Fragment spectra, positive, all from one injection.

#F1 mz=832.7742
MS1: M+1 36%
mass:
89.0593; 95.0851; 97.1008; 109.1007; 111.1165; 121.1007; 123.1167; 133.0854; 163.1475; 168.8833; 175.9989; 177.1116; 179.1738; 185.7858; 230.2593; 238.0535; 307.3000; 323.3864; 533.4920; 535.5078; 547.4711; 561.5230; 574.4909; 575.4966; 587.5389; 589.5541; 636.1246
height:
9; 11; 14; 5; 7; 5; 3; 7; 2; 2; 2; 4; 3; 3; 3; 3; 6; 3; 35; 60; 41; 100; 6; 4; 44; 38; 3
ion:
-; C7H11+; C7H13+; C8H13+; C8H15+; C9H13+; -; -; -; -; -; -; -; -; -; -; -; -; C35H65O3+; C35H67O3+; C35H63O4+; C37H69O3+; -; -; C39H71O3+; C39H73O3+; -
Result: Ion formula probably C53H102NO5+. RT = 12.7 min CE 35.

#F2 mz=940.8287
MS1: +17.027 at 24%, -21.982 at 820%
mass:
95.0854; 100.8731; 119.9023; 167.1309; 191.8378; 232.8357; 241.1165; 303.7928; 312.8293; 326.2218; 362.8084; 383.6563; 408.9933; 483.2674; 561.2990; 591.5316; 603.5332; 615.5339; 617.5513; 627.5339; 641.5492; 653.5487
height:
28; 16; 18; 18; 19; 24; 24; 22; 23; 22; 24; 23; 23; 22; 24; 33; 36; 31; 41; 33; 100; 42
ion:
C7H11+; -; -; -; -; -; -; -; -; C22H30O2+•; -; -; -; -; -; C38H71O4+; C39H71O4+; C40H71O4+; -; C41H71O4+; C42H73O4+; C43H73O4+
Result: Likely formula C60H106O6 ([M+NH4]+, ion C60H110NO6+). RT = 12.7 min CE 35.

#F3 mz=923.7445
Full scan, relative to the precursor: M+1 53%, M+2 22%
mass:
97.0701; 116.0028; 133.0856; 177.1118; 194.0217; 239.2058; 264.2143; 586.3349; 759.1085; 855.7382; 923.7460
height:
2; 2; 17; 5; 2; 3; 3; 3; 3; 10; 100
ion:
-; C6H5K+•; -; -; -; -; -; -; -; C55H99O6+ (loss of C2H5K); C57H104KO6+ (precursor)
Result: Ion formula probably C57H104KO6+. RT = 12.8 min CE 35.

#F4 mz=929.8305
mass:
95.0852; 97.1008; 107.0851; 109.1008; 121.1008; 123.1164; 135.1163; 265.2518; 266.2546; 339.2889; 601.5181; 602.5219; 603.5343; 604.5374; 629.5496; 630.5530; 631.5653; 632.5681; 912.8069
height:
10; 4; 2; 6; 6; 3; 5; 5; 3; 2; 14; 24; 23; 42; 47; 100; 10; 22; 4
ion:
C7H11+; C7H13+; -; C8H13+; C9H13+; -; C10H15+; C18H33O+; -; -; C39H69O4+; -; C39H71O4+; -; C41H73O4+; -; C41H75O4+; -; -
Result: Ion formula probably C58H109N2O6+. This ion alone may not settle the call. RT = 12.9 min CE 35.

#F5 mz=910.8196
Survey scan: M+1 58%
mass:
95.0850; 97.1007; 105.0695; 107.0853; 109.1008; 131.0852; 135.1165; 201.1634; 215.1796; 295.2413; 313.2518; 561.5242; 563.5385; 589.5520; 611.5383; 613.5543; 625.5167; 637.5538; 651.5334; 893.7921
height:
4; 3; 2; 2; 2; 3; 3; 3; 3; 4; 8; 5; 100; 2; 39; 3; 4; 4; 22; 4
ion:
-; -; -; -; -; -; -; -; -; -; C22H33O+; C37H69O3+; C37H71O3+; -; C41H71O3+; -; -; -; -; C59H105O5+ (loss of NH3)
Result: Ion formula probably C59H108NO5+. RT = 13.0 min CE 35.

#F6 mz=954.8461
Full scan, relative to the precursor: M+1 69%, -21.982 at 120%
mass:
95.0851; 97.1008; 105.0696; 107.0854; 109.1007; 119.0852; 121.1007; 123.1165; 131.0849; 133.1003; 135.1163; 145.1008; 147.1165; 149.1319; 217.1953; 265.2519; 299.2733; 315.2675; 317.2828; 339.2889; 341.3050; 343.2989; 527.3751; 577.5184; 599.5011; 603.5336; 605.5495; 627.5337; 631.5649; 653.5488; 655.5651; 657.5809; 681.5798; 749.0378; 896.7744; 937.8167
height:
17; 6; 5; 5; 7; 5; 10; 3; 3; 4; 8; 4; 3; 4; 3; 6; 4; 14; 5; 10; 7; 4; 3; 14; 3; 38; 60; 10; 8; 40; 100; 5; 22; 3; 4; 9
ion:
C7H11+; C7H13+; C8H9+; C8H11+; C8H13+; C9H11+; C9H13+; -; -; -; C10H15+; -; -; C11H17+; -; C18H33O+; -; C22H35O+; C22H37O+; C21H39O3+; C21H41O3+; C24H39O+; -; C37H69O4+; -; C39H71O4+; C39H73O4+; C41H71O4+; C41H75O4+; C43H73O4+; C43H75O4+; C43H77O4+; C45H77O4+; -; -; C61H109O6+ (loss of NH3)
Result: Likely formula C61H108O6 ([M+NH4]+, ion C61H112NO6+). Class: Glycerolipids. RT = 13.1 min CE 35.

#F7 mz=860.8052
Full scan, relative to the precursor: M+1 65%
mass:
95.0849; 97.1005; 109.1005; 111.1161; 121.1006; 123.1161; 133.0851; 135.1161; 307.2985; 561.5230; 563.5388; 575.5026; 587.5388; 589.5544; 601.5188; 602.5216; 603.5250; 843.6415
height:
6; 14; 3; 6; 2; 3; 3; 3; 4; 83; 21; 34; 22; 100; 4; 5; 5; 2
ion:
C7H11+; C7H13+; -; C8H15+; -; -; -; -; -; C37H69O3+; C37H71O3+; C37H67O4+; C39H71O3+; C39H73O3+; -; -; -; -
Result: Ion formula probably C55H106NO5+. RT = 13.1 min CE 35.

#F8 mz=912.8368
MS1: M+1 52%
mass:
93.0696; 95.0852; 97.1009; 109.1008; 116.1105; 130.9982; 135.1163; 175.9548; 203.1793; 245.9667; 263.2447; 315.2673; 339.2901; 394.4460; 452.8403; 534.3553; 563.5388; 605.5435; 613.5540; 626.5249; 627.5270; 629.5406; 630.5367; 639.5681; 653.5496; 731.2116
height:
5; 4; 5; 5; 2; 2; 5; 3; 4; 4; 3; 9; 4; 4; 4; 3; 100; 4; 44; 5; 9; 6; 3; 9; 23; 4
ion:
C7H9+; C7H11+; C7H13+; C8H13+; -; -; C10H15+; -; C15H23+; -; -; C22H35O+; -; -; -; -; C37H71O3+; -; C41H73O3+; -; -; -; -; C43H75O3+; -; -
Result: Likely formula C59H106O5 ([M+NH4]+, ion C59H110NO5+). Class: Glycerolipids. RT = 13.4 min CE 35.

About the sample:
Sample origin: Homo sapiens
Mass spectrometer: Obitrap ID-X Tribrid
Time: 2-10 days (fresh, pre-placement)
Clinical group: deceased body donor
Material: tibial bone
Decomposition stage: Fresh
Method: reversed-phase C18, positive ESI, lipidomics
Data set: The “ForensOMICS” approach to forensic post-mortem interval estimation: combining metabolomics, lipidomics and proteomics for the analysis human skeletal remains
